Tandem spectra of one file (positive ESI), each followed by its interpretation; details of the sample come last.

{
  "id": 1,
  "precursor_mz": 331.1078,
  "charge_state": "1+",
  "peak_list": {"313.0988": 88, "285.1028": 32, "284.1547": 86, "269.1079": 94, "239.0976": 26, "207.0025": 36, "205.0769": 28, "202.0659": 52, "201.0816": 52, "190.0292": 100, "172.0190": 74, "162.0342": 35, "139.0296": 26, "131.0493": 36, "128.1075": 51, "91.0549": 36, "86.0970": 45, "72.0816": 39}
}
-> Level 4: C20H14N2O3 | [M+H]+. RT 3.9 min. CE 55.
Peaks: 91.0549 C7H7+ | 131.0493 C9H7O+ | 202.0659 C15H8N+ (C5H7NO3 lost) | 205.0769 C14H9N2+ (C6H6O3 lost) | 269.1079 C19H13N2+ (CH2O3 lost) | 285.1028 C19H13N2O+ (CH2O2 lost) | 313.0988 C20H13N2O2+ (H2O lost)

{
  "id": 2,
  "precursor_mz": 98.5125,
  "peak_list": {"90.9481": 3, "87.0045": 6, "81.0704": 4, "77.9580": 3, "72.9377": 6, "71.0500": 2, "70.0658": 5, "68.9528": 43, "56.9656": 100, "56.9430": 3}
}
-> Not annotated. RT 4.0 min. CE 55.

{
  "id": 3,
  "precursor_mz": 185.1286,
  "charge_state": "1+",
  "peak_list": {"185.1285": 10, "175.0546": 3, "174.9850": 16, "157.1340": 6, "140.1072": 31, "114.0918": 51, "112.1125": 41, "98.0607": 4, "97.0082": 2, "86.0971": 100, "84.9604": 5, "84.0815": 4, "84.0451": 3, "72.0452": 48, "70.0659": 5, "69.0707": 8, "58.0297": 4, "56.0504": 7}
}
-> Composition C9H17N2O2+; not identified further. Estimated probability 0.98. RT 3.8 min. CE 55.
Candidates for C9H16N2O2 [M+H]+, with the chance of each: 0.18 3-methyl-6-(2-methylpropyl)piperazine-2,5-dione, CC(C)CC1NC(=O)C(C)NC1=O | 0.82 none of these
Peaks: 56.0504 C3H6N+ (C6H11NO2 lost) | 58.0297 C2H4NO+ (C7H13NO lost) | 69.0707 C5H9+ (C4H8N2O2 lost) | 70.0659 C4H8N+ (C5H9NO2 lost) | 72.0452 C3H6NO+ (C6H11NO lost) | 86.0971 C5H12N+ (C4H5NO2 lost) | 98.0607 C5H8NO+ (C4H9NO lost) | 112.1125 C7H14N+ (C2H3NO2 lost) | 114.0918 C6H12NO+ (C3H5NO lost) | 140.1072 C8H14NO+ (CH3NO lost) | 157.1340 C8H17N2O+ (CO lost) | 185.1285 C9H17N2O2+ precursor

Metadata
Organism: Bacteroides fragilis
Mass spectrometer: Thermo Q-Exactive HF
Preparation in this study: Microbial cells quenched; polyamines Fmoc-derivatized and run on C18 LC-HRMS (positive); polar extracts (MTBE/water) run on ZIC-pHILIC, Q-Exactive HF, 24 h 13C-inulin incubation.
Treatment: 13C-labelled inulin tracer
Material: microbial cells
Time: 24 h
Strain: ATCC 25285
Method: Fmoc-derivatization-LC-HRMS
Dataset: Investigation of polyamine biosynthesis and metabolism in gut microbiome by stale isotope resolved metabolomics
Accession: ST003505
